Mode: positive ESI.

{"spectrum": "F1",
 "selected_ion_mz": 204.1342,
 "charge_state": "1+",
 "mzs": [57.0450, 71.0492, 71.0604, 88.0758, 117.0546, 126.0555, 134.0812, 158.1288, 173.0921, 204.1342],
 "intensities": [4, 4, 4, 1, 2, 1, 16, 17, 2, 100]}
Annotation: C8H18N3O3+; most likely C8H17N3O3 as [M+H]+. No structure assigned. RT = 6.6 min.
Structure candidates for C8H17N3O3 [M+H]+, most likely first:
CN=C(NC)NCCCC(O)C(=O)O (in silico) 0.22
none of these 0.78
Peak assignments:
m/z 57.0450 C2H5N2+ (C6H13NO3 lost)
m/z 71.0492 C4H7O+ (C4H11N3O2 lost)
m/z 71.0604 C3H7N2+ (C5H11NO3 lost)
m/z 88.0758 C4H10NO+ (C4H8N2O2 lost)
m/z 117.0546 C5H9O3+ (C3H9N3 lost)
m/z 126.0555 C6H8NO2+ (C2H10N2O lost)
m/z 134.0812 C5H12NO3+ (C3H6N2 lost)
m/z 158.1288 C7H16N3O+ (CH2O2 lost)
m/z 173.0921 C7H13N2O3+ (CH5N lost)
m/z 204.1342 C8H18N3O3+ precursor

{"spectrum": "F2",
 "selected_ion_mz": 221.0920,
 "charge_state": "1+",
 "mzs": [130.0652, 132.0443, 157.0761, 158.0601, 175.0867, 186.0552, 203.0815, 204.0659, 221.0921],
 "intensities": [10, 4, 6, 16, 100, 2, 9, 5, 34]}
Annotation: C11H13N2O3+; most likely C11H12N2O3 as [M+H]+. No structure assigned. Likely class: Indoles and derivatives. RT = 6.7 min.
Structure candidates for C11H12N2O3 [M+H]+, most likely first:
Oxindolylalanine, NC(CC1C(=O)Nc2ccccc21)C(=O)O 0.59
O=C(O)C1CC2c3ccccc3NOC2N1 0.04
2-(3-amino-2-oxo-3,4-dihydro-1H-quinolin-4-yl)acetic acid, NC1C(=O)Nc2ccccc2C1CC(=O)O 0.04
O=C(O)C1CC2(O)c3ccccc3NC2N1 0.03
none of these 0.30
Peak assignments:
m/z 130.0652 C9H8N+ (C2H5NO3 lost)
m/z 157.0761 C10H9N2+ (CH2O2 + H2O lost)
m/z 158.0601 C10H8NO+ (CH5NO2 lost)
m/z 175.0867 C10H11N2O+ (CH2O2 lost)
m/z 203.0815 C11H11N2O2+ (H2O lost)
m/z 204.0659 C11H10NO3+ (NH3 lost)
m/z 221.0921 C11H13N2O3+ precursor

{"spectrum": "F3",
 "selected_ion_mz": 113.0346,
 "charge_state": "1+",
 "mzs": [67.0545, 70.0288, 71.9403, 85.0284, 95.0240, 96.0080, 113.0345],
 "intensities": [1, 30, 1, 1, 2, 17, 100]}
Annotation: Composition C4H5N2O2+; not identified further. Likely class: Diazines. RT = 6.7 min.
Peak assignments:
m/z 70.0288 C3H4NO+ (HNCO lost)
m/z 95.0240 C4H3N2O+ (H2O lost)
m/z 96.0080 C4H2NO2+ (NH3 lost)
m/z 113.0345 C4H5N2O2+ precursor

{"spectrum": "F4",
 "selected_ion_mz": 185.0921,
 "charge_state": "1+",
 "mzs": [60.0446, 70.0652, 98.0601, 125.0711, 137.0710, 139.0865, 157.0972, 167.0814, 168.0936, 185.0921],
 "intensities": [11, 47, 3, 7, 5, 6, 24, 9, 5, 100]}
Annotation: Composition C8H13N2O3+; not identified further. Likely class: Carboxylic acids and derivatives. RT = 6.7 min.
Structure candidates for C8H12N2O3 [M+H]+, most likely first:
O=C1NC(CO)C(=O)N2CCCC12 0.47
none of these 0.53
Peak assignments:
m/z 60.0446 C2H6NO+ (C6H7NO2 lost)
m/z 70.0652 C4H8N+ (C4H5NO3 lost)
m/z 98.0601 C5H8NO+ (C3H5NO2 lost)
m/z 125.0711 C6H9N2O+ (C2H4O2 lost)
m/z 137.0710 C7H9N2O+ (CH4O2 lost)
m/z 139.0865 C7H11N2O+ (CH2O2 lost)
m/z 157.0972 C7H13N2O2+ (CO lost)
m/z 167.0814 C8H11N2O2+ (H2O lost)
m/z 185.0921 C8H13N2O3+ precursor

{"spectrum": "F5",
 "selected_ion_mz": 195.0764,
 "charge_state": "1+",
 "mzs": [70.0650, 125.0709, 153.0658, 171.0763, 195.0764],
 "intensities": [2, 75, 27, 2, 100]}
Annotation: Composition C9H11N2O3+; not identified further. May be an in-source fragment. RT = 6.7 min.
Peak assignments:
m/z 125.0709 C6H9N2O+ (C3H2O2 lost)
m/z 153.0658 C7H9N2O2+ (C2H2O lost)
m/z 195.0764 C9H11N2O3+ precursor

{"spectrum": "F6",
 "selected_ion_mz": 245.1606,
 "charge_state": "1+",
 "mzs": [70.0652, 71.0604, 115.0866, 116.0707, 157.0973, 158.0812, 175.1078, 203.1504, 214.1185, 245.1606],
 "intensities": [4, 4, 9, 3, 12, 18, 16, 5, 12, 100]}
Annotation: C10H21N4O3+; most likely C10H20N4O3 as [M+H]+. No structure assigned. Likely class: Carboxylic acids and derivatives. RT = 6.8 min.
Structure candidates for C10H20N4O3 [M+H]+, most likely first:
CN=C(NC)NCCCC(NC(C)=O)C(=O)O (in silico) 0.23
none of these 0.77
Peak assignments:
m/z 70.0652 C4H8N+ (C6H13N3O3 lost)
m/z 71.0604 C3H7N2+ (C7H14N2O3 lost)
m/z 115.0866 C5H11N2O+ (C5H10N2O2 lost)
m/z 116.0707 C5H10NO2+ (C5H11N3O lost)
m/z 157.0973 C7H13N2O2+ (C3H8N2O lost)
m/z 158.0812 C7H12NO3+ (C3H9N3 lost)
m/z 175.1078 C7H15N2O3+ (C3H6N2 lost)
m/z 203.1504 C8H19N4O2+ (C2H2O lost)
m/z 214.1185 C9H16N3O3+ (CH5N lost)
m/z 245.1606 C10H21N4O3+ precursor

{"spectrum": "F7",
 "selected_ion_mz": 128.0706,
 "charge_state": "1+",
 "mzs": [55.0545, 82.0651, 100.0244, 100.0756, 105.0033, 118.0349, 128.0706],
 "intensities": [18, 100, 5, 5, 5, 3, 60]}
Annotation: Composition C6H10NO2+; not identified further. May be an in-source fragment. RT = 6.8 min.
Peak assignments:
m/z 55.0545 C4H7+ (C2H3NO2 lost)
m/z 82.0651 C5H8N+ (CH2O2 lost)
m/z 100.0756 C5H10NO+ (CO lost)
m/z 128.0706 C6H10NO2+ precursor

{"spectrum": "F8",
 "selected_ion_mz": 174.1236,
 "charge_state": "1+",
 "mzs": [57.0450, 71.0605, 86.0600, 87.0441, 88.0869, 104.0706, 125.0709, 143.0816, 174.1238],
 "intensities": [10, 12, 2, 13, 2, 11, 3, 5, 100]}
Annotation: C7H16N3O2+; most likely C7H15N3O2 as [M+H]+. No structure assigned. RT = 6.8 min.
Structure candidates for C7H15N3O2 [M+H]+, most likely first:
CN=C(NC)NCCCC(=O)O (in silico) 0.21
none of these 0.79
Peak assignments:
m/z 57.0450 C2H5N2+ (C5H11NO2 lost)
m/z 71.0605 C3H7N2+ (C4H9NO2 lost)
m/z 86.0600 C4H8NO+ (C3H8N2O lost)
m/z 87.0441 C4H7O2+ (C3H9N3 lost)
m/z 88.0869 C3H10N3+ (C4H6O2 lost)
m/z 104.0706 C4H10NO2+ (C3H6N2 lost)
m/z 125.0709 C6H9N2O+ (CH7NO lost)
m/z 143.0816 C6H11N2O2+ (CH5N lost)
m/z 174.1238 C7H16N3O2+ precursor

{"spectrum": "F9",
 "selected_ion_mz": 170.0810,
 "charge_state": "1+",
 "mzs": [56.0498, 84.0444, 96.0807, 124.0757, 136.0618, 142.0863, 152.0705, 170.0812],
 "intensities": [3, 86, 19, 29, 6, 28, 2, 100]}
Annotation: Composition C8H12NO3+; not identified further. RT = 6.8 min.
Peak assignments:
m/z 84.0444 C4H6NO+ (C4H6O2 lost)
m/z 96.0807 C6H10N+ (C2H2O3 lost)
m/z 124.0757 C7H10NO+ (CH2O2 lost)
m/z 142.0863 C7H12NO2+ (CO lost)
m/z 170.0812 C8H12NO3+ precursor

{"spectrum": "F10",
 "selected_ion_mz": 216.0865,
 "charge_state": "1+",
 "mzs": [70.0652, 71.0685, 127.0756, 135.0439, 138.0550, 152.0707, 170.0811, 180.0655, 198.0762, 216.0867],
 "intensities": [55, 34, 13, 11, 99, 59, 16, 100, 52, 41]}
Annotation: C9H14NO5+; most likely C9H13NO5 as [M+H]+. No structure assigned. RT = 6.8 min.
Peak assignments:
m/z 70.0652 C4H8N+ (C5H6O5 lost)
m/z 127.0756 C7H11O2+ (C2H3NO3 lost)
m/z 135.0439 C8H7O2+ (CH7NO3 lost)
m/z 138.0550 C7H8NO2+ (C2H6O3 lost)
m/z 152.0707 C8H10NO2+ (CH2O2 + H2O lost)
m/z 170.0811 C8H12NO3+ (CH2O2 lost)
m/z 180.0655 C9H10NO3+ (2 H2O lost)
m/z 198.0762 C9H12NO4+ (H2O lost)
m/z 216.0867 C9H14NO5+ precursor

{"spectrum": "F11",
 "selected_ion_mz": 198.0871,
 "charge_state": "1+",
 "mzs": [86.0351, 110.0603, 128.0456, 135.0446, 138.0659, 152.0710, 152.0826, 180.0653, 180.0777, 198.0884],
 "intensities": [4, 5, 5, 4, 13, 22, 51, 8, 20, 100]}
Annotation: C8H12N3O3+; most likely C8H11N3O3 as [M+H]+. No structure assigned. Likely class: Diazines. RT = 6.9 min.
Structure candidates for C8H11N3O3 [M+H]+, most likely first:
3-(2-amino-4-methyl-6-oxo-1H-pyrimidin-5-yl)propanoic acid, Cc1nc(N)[nH]c(=O)c1CCC(=O)O 0.43
3-(3-methoxy-5-methyl-1,2,4-triazin-6-yl)propanoic acid, COc1nnc(CCC(=O)O)c(C)n1 0.03
none of these 0.54
Peak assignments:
m/z 110.0603 C6H8NO+ (C2H4N2O2 lost)
m/z 128.0456 C4H6N3O2+ (C4H6O lost)
m/z 138.0659 C6H8N3O+ (C2H4O2 lost)
m/z 152.0826 C7H10N3O+ (CH2O2 lost)
m/z 198.0884 C8H12N3O3+ precursor

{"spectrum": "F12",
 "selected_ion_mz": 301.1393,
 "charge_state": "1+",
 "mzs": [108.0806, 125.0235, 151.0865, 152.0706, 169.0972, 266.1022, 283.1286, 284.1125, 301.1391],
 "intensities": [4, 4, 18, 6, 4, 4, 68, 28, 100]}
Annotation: C13H21N2O6+; most likely C13H20N2O6 as [M+H]+. No structure assigned. RT = 6.9 min.
Peak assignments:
m/z 108.0806 C7H10N+ (C6H11NO6 lost)
m/z 125.0235 C6H5O3+ (C7H16N2O3 lost)
m/z 151.0865 C8H11N2O+ (C5H10O5 lost)
m/z 152.0706 C8H10NO2+ (C5H11NO4 lost)
m/z 169.0972 C8H13N2O2+ (C5H8O4 lost)
m/z 266.1022 C13H16NO5+ (H2O + NH3 lost)
m/z 283.1286 C13H19N2O5+ (H2O lost)
m/z 284.1125 C13H18NO6+ (NH3 lost)
m/z 301.1391 C13H21N2O6+ precursor

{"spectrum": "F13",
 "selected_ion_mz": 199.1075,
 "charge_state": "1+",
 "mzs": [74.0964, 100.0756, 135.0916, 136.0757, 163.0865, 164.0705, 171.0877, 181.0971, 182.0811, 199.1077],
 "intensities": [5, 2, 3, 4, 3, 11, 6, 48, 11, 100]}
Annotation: C9H15N2O3+; most likely C9H14N2O3 as [M+H]+. No structure assigned. RT = 6.9 min.
Structure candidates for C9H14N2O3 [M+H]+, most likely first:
NC1CCCN2C(=O)C(C(=O)O)CC12 0.09
O=C1CC(O)C(CC2CCNC2=O)N1 0.06
none of these 0.85
Peak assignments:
m/z 74.0964 C4H12N+ (C5H3NO3 lost)
m/z 135.0916 C8H11N2+ (CH2O2 + H2O lost)
m/z 136.0757 C8H10NO+ (CH5NO2 lost)
m/z 163.0865 C9H11N2O+ (2 H2O lost)
m/z 164.0705 C9H10NO2+ (H2O + NH3 lost)
m/z 181.0971 C9H13N2O2+ (H2O lost)
m/z 182.0811 C9H12NO3+ (NH3 lost)
m/z 199.1077 C9H15N2O3+ precursor

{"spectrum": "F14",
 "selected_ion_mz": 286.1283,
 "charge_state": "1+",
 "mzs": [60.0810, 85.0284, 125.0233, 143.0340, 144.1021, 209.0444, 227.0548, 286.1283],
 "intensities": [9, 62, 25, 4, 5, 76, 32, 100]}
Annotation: Composition C13H20NO6+; not identified further. RT = 6.9 min.
Peak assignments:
m/z 60.0810 C3H10N+
m/z 85.0284 C4H5O2+
m/z 125.0233 C6H5O3+ (C7H15NO3 lost)
m/z 143.0340 C6H7O4+ (C7H13NO2 lost)
m/z 144.1021 C7H14NO2+ (C6H6O4 lost)
m/z 209.0444 C10H9O5+ (C3H11NO lost)
m/z 227.0548 C10H11O6+ (C3H9N lost)
m/z 286.1283 C13H20NO6+ precursor

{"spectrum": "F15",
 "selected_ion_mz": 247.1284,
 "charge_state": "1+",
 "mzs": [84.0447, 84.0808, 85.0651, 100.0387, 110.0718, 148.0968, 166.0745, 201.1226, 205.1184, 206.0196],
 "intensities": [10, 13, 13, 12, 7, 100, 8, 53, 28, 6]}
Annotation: C10H19N2O5+; most likely C10H18N2O5 as [M+H]+. No structure assigned. RT = 7.0 min.
Peak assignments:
m/z 84.0447 C4H6NO+ (C6H13NO4 lost)
m/z 84.0808 C5H10N+ (C5H9NO5 lost)
m/z 85.0651 C5H9O+ (C5H10N2O4 lost)
m/z 100.0387 C4H6NO2+ (C6H13NO3 lost)
m/z 148.0968 C6H14NO3+ (C4H5NO2 lost)
m/z 201.1226 C9H17N2O3+ (CH2O2 lost)
m/z 205.1184 C8H17N2O4+ (C2H2O lost)

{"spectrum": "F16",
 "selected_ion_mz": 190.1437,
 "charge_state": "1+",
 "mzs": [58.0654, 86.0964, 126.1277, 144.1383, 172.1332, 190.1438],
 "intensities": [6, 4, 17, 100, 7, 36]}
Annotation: C9H20NO3+; most likely C9H19NO3 as [M+H]+. No structure assigned. Likely class: Carboxylic acids and derivatives. RT = 7.0 min.
Structure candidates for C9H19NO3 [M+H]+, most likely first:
2-(2-hydroxypropylamino)-3-methylpentanoic acid, CCC(C)C(NCC(C)O)C(=O)O 0.19
2-(2-hydroxypropylamino)hexanoic acid, CCCCC(NCC(C)O)C(=O)O 0.13
2-(2-hydroxypropylamino)-4-methylpentanoic acid, CC(C)CC(NCC(C)O)C(=O)O 0.04
none of these 0.64
Peak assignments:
m/z 58.0654 C3H8N+ (C6H12O3 lost)
m/z 86.0964 C5H12N+ (C4H8O3 lost)
m/z 126.1277 C8H16N+ (CH2O2 + H2O lost)
m/z 144.1383 C8H18NO+ (CH2O2 lost)
m/z 172.1332 C9H18NO2+ (H2O lost)
m/z 190.1438 C9H20NO3+ precursor

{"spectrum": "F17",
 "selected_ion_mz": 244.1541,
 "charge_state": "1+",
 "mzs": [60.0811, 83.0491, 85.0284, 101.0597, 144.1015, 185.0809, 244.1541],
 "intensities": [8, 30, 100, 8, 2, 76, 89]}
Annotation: [M]+ of CAR 5:1, C12H22NO4; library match, given at the level the spectrum supports. (acylcarnitine). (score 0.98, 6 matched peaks). RT = 7.0 min.
Peak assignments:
m/z 60.0811 C3H10N+ (C9H12O4 lost)
m/z 83.0491 C5H7O+ (C7H15NO3 lost)
m/z 85.0284 C4H5O2+ (C8H17NO2 lost)
m/z 101.0597 C5H9O2+ (C7H13NO2 lost)
m/z 144.1015 C7H14NO2+ (C5H8O2 lost)
m/z 185.0809 C9H13O4+ (C3H9N lost)
m/z 244.1541 C12H22NO4+ precursor

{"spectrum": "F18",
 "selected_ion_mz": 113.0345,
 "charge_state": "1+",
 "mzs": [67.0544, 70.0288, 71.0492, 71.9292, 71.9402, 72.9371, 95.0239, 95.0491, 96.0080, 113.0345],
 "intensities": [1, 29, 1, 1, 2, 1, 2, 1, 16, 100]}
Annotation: C4H4N2O2, seen as [M+H]+. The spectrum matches Uracil, O=c1cc[nH]c(=O)[nH]1 (MSI level 2). (Diazines). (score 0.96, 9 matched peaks). RT = 7.1 min.
Peak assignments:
m/z 70.0288 C3H4NO+ (HNCO lost)
m/z 95.0239 C4H3N2O+ (H2O lost)
m/z 96.0080 C4H2NO2+ (NH3 lost)
m/z 113.0345 C4H5N2O2+ precursor

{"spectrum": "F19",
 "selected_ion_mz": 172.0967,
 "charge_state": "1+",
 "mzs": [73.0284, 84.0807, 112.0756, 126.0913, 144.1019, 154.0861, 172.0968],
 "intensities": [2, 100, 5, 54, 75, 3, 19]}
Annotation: Composition C8H14NO3+; not identified further. RT = 7.1 min.
Peak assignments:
m/z 84.0807 C5H10N+ (C3H4O3 lost)
m/z 112.0756 C6H10NO+ (C2H4O2 lost)
m/z 126.0913 C7H12NO+ (CH2O2 lost)
m/z 144.1019 C7H14NO2+ (CO lost)
m/z 172.0968 C8H14NO3+ precursor

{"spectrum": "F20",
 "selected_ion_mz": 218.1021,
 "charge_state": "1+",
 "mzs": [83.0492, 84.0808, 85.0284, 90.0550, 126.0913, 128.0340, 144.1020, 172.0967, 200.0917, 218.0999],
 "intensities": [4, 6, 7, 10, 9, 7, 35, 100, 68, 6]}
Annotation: C9H16NO5+; most likely C9H15NO5 as [M+H]+. No structure assigned. RT = 7.1 min.
Peak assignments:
m/z 84.0808 C5H10N+ (C4H6O5 lost)
m/z 85.0284 C4H5O2+ (C5H11NO3 lost)
m/z 90.0550 C3H8NO2+ (C6H8O3 lost)
m/z 126.0913 C7H12NO+ (C2H4O4 lost)
m/z 128.0340 C5H6NO3+ (C4H10O2 lost)
m/z 144.1020 C7H14NO2+ (C2H2O3 lost)
m/z 172.0967 C8H14NO3+ (CH2O2 lost)
m/z 200.0917 C9H14NO4+ (H2O lost)
m/z 218.0999 C9H16NO5+ precursor

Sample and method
Organism: Homo sapiens
Method: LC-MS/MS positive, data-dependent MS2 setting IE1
Material: meconium
Study: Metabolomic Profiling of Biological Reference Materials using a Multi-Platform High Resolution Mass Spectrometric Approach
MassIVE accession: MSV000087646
